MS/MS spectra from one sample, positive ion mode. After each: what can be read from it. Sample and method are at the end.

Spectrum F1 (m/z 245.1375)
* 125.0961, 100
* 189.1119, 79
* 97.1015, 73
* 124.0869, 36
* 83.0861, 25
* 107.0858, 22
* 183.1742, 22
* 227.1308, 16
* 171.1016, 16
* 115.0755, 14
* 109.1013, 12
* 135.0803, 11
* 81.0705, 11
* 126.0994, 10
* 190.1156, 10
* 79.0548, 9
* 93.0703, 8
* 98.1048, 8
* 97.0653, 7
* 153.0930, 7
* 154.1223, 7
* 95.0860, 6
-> Unassigned. Observed at 243 s.

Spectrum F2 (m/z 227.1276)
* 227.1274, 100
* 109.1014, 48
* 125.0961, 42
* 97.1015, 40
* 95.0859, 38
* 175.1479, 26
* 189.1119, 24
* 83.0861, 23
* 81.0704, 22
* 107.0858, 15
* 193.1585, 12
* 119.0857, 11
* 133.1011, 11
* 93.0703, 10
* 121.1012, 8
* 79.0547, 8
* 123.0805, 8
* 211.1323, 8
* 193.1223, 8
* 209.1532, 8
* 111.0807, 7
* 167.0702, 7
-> Ion formula C12H19O4+; adduct and structure open. Possibly formed in the source. Observed at 244 s.
Peak assignments: 79.0547 = C6H7+; 81.0704 = C6H9+; 83.0861 = C6H11+; 93.0703 = C7H9+; 95.0859 = C7H11+; 97.1015 = C7H13+; 107.0858 = C8H11+; 109.1014 = C8H13+; 111.0807 = C7H11O+; 119.0857 = C9H11+; 121.1012 = C9H13+; 123.0805 = C8H11O+; 125.0961 = C8H13O+; 167.0702 = C9H11O3+ loss of C3H8O; 189.1119 = C9H17O4+ loss of C3H2; 227.1274 = precursor

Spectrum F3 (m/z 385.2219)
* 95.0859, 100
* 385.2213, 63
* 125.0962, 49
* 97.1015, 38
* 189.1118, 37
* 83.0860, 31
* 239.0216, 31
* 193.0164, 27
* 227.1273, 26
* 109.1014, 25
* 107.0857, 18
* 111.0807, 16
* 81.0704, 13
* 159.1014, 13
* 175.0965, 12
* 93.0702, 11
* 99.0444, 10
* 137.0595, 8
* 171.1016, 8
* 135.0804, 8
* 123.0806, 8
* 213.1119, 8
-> Ion formula C20H33O7+; adduct and structure open. Another ion of the same compound would help confirm this. Observed at 244 s.
Peak assignments: 81.0704 = C6H9+; 83.0860 = C6H11+; 93.0702 = C7H9+; 95.0859 = C7H11+; 97.1015 = C7H13+; 99.0444 = C5H7O2+; 107.0857 = C8H11+; 109.1014 = C8H13+; 111.0807 = C7H11O+; 123.0806 = C8H11O+; 125.0962 = C8H13O+; 135.0804 = C9H11O+; 137.0595 = C8H9O2+; 159.1014 = C8H15O3+; 171.1016 = C9H15O3+; 175.0965 = C8H15O4+; 189.1118 = C9H17O4+; 213.1119 = C11H17O4+; 227.1273 = C12H19O4+; 385.2213 = precursor

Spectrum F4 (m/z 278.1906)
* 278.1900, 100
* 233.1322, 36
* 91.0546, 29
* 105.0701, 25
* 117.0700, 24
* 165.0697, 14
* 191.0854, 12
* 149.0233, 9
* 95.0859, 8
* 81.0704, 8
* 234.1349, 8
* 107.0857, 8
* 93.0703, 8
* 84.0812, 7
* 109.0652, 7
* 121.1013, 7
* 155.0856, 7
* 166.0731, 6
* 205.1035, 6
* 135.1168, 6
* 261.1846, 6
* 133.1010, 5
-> Ion formula C20H24N+; adduct and structure open. Class: Dibenzocycloheptenes. Observed at 244 s.
Peak assignments: 81.0704 = C6H9+; 84.0812 = C5H10N+; 91.0546 = C7H7+; 93.0703 = C7H9+; 95.0859 = C7H11+; 105.0701 = C8H9+; 107.0857 = C8H11+; 117.0700 = C9H9+; 121.1013 = C9H13+; 135.1168 = C10H15+; 155.0856 = C12H11+; 165.0697 = C13H9+; 191.0854 = C15H11+ loss of C5H13N; 233.1322 = C18H17+ loss of C2H7N; 278.1900 = precursor

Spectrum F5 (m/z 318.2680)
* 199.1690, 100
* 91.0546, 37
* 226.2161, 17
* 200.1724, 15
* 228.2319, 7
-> Unknown. Observed at 247 s.

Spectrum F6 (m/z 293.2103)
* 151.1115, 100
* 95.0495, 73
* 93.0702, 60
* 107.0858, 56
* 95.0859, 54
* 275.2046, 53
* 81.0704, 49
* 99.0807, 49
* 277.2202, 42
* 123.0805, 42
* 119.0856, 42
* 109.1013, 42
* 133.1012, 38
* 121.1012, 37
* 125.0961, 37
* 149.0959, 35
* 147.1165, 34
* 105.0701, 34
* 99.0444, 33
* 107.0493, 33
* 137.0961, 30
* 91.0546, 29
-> No annotation. Observed at 249 s.

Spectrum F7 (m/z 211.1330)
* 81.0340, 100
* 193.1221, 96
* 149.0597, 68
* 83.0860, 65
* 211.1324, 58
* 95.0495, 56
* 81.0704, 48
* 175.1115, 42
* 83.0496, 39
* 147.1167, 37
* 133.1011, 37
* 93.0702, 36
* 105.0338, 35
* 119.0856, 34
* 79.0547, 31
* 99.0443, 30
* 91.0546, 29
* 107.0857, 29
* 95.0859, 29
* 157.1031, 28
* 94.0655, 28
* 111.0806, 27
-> Ion formula C12H19O3+; adduct and structure open. Possibly formed in the source. Observed at 250 s.
Peak assignments: 79.0547 = C6H7+; 81.0340 = C5H5O+; 81.0704 = C6H9+; 83.0496 = C5H7O+; 83.0860 = C6H11+; 91.0546 = C7H7+; 93.0702 = C7H9+; 95.0495 = C6H7O+; 95.0859 = C7H11+; 99.0443 = C5H7O2+; 105.0338 = C7H5O+; 107.0857 = C8H11+; 111.0806 = C7H11O+; 119.0856 = C9H11+ loss of C3H8O3; 147.1167 = C11H15+ loss of CH2O2 + H2O; 149.0597 = C9H9O2+ loss of C3H10O; 175.1115 = C12H15O+ loss of 2 H2O; 193.1221 = C12H17O2+ loss of H2O; 211.1324 = precursor

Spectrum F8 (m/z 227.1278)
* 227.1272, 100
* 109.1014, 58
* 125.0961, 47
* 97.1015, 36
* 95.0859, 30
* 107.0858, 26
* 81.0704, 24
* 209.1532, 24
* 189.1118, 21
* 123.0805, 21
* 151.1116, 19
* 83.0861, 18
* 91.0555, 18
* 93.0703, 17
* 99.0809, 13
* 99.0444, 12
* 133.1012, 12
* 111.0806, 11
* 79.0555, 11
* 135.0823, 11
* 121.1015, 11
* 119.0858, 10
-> Ion formula C12H19O4+; adduct and structure open. Observed at 266 s.
Peak assignments: 81.0704 = C6H9+; 83.0861 = C6H11+; 93.0703 = C7H9+; 95.0859 = C7H11+; 97.1015 = C7H13+; 99.0444 = C5H7O2+; 99.0809 = C6H11O+; 107.0858 = C8H11+; 109.1014 = C8H13+; 111.0806 = C7H11O+; 119.0858 = C9H11+; 121.1015 = C9H13+; 123.0805 = C8H11O+; 125.0961 = C8H13O+; 151.1116 = C10H15O+ loss of C2H4O3; 189.1118 = C9H17O4+ loss of C3H2; 227.1272 = precursor

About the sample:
Source given for the study: environmental samples
Acquired on: Q Exactive
Preparation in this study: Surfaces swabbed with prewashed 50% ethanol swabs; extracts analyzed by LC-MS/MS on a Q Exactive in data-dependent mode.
Setting: roommates apartment
Material: surface swab
Extract: 50% ethanol swab
Study: MS Human Habitat Group 4
Repository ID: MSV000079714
